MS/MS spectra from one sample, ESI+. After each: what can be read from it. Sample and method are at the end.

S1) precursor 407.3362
strong (>30%): 89.059 133.085
medium (5-30%): 57.069 [C4H9+] 71.085 [C5H11+] 85.101 [C6H13+] 107.070 151.096 [C6H15O4+] 177.111 239.147
weak (<5%): 73.064 [C4H9O+] 87.043 [C4H7O2+] 97.100 [C7H13+] 130.085 195.121 [C8H19O5+]
Annotation?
Laureth-5, C22H46O6, [M+H]+, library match (level 2). SMILES CCCCCCCCCCCCOCCOCCOCCOCCOCCO Chain, branch and double-bond positions are not determined. It comes off at 0.0 min.

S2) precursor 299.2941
strong (>30%): 299.293 [precursor]
medium (5-30%): 71.085 [C5H11+] 83.085 [C6H11+] 85.101 [C6H13+] 97.101 [C7H13+] 103.075 [C5H11O2+] 117.090 [C6H13O2+] 121.100 [C9H13+] 135.116 [C10H15+]
weak (<5%): 57.070 [C4H9+] 69.069 [C5H9+] 111.080 [C7H11O+] 125.095 [C8H13O+] 149.132 [C11H17+]
Identity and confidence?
C19H39O2+; most likely C19H38O2 as [M+H]+. No structure assigned. It comes off at 0.1 min.
Ranked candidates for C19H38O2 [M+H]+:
  Methyl stearate, CCCCCCCCCCCCCCCCCC(=O)OC, p=20%
  other, p=80%

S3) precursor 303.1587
strong (>30%): 285.148 [C18H21O3+] 303.158 [precursor]
medium (5-30%): 97.064 [C6H9O+] 243.136 257.152 [C17H21O2+] 267.172 285.182
weak (<5%): 109.064 [C7H9O+] 183.116 [C14H15+] 211.149 215.142 [C15H19O+] 225.128 257.116 [C16H17O3+] 271.133
What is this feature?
Composition C18H23O4+; not identified further. It comes off at 0.2 min.

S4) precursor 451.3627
strong (>30%): 89.059 133.085
medium (5-30%): 57.070 [C4H9+] 71.085 [C5H11+] 85.100 [C6H13+] 107.070 [C4H11O3+] 177.112 325.912
weak (<5%): 99.038 185.908 229.820 230.904 328.719 349.215
Annotation?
C24H51O7+; most likely C24H50O7 as [M+H]+. No structure assigned. Class: Organooxygen compounds. It comes off at 0.3 min.
Ranked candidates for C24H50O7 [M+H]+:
  Hexaethylene glycol monododecyl ether, CCCCCCCCCCCCOCCOCCOCCOCCOCCOCCO, p=30%
  other, p=70%

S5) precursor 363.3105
strong (>30%): 89.059 133.085
medium (5-30%): 57.070 [C4H9+] 71.085 [C5H11+] 85.101 [C6H13+] 107.070 [C4H11O3+] 151.096 [C6H15O4+] 177.111 195.122 [C8H19O5+]
Annotation?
3,6,9,12-Tetraoxatetracosan-1-ol, CCCCCCCCCCCCOCCOCCOCCOCCO or a close isomer (C20H42O5, [M+H]+). Class: Organooxygen compounds. It comes off at 0.5 min.
Ranked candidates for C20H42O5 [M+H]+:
  3,6,9,12-Tetraoxatetracosan-1-ol, CCCCCCCCCCCCOCCOCCOCCOCCO, p=43%
  other, p=57%

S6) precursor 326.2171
strong (>30%): 326.216 [precursor]
medium (5-30%): 88.075 [C4H10NO+] 132.101 [C6H14NO2+] 176.127 [C8H18NO3+] 220.154 [C10H22NO4+] 264.180 [C12H26NO5+]
weak (<5%): 70.065 [C4H8N+] 87.044 [C4H7O2+] 114.090 [C6H12NO+] 194.103 211.107 220.120 282.180 308.206 [C14H30NO6+]
Identity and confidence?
Composition C14H32NO7+; not identified further. It comes off at 0.7 min.

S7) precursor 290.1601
strong (>30%): 231.085 [C10H15O6+] 290.159 [precursor]
medium (5-30%): 85.028 [C4H5O2+] 129.054 [C6H9O3+] 147.065 [C6H11O4+] 190.988 205.003 213.074 [C10H13O5+] 280.048 284.960 285.067
weak (<5%): 111.044 [C6H7O2+] 144.102 [C7H14NO2+] 219.042
Which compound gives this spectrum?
CAR 6:1;O2, C13H23NO6, [M+H]+; acylcarnitine by its class-specific fragments. It comes off at 0.7 min.

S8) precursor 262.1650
strong (>30%): 262.164 [precursor]
medium (5-30%): 85.028 [C4H5O2+] 145.049 [C6H9O4+]
weak (<5%): 60.080 [C3H10N+] 130.041 [C9H6O+•] 144.101 [C7H14NO2+] 173.080 [C8H13O4+] 185.080 [C9H13O4+] 203.091 [C9H15O5+] 204.122 [C9H18NO4+] 218.092 244.096
Annotation?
Level 3: CAR 5:0;O | C12H23NO5 | [M+H]+. It comes off at 1.1 min.

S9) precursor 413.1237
strong (>30%): 136.061 [C5H6N5+]
medium (5-30%): 97.028 [C5H5O2+] 130.049 [C5H8NO3+] 162.021 [C5H8NO3S+] 200.037 [C8H10NO3S+] 218.047 [C8H12NO4S+]
Which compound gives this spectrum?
C15H21N6O6S+; most likely C15H20N6O6S as [M+H]+. No structure assigned. Class: 5'-deoxyribonucleosides. It comes off at 1.3 min.
Ranked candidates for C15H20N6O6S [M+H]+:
  CC(=O)NC(CSCC1OC(n2cnc3c(N)ncnc32)C(O)C1O)C(=O)O (in silico), p=22%
  other, p=78%

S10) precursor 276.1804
strong (>30%): 202.143 [C10H20NO3+] 258.169 [C13H24NO4+] 276.180 [precursor]
medium (5-30%): 85.028 [C4H5O2+] 101.059 [C5H9O2+] 115.038 [C5H7O3+] 217.070
weak (<5%): 84.080 128.106 [C7H14NO+] 133.049 [C5H9O4+] 144.101 [C7H14NO2+] 158.117 [C8H16NO2+] 176.127 184.133 [C10H18NO2+]
Which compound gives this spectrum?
C13H26NO5+; most likely C13H25NO5 as [M+H]+. No structure assigned. It comes off at 1.4 min.

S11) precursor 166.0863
strong (>30%): 120.080 [C8H10N+ phenylalanine immonium] 166.086 [precursor]
weak (<5%): 131.049 [C9H7O+]
What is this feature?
[M+H]+ of C9H11NO2: Phenylalanine, NC(Cc1ccccc1)C(=O)O. It comes off at 1.4 min.
Ranked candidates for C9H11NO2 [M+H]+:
  Phenylalanine, NC(Cc1ccccc1)C(=O)O, p=93%
  other, p=7%

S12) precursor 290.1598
strong (>30%): 290.159 [precursor]
medium (5-30%): 85.028 [C4H5O2+] 111.043 [C6H7O2+] 129.054 [C6H9O3+] 147.065 [C6H11O4+] 213.075 [C10H13O5+] 231.086 [C10H15O6+]
weak (<5%): 60.080 [C3H10N+] 101.059 [C5H9O2+] 144.101 [C7H14NO2+] 214.078 216.159 [C11H22NO3+] 232.089
Identity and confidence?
CAR 6:1;O2, C13H23NO6, [M+H]+; acylcarnitine by its class-specific fragments. The places of the oxygens and of any double bond are not determined. It comes off at 1.6 min.

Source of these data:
Source given for the study: environmental samples
MS platform: LTQ Orbitrap Elite
Material: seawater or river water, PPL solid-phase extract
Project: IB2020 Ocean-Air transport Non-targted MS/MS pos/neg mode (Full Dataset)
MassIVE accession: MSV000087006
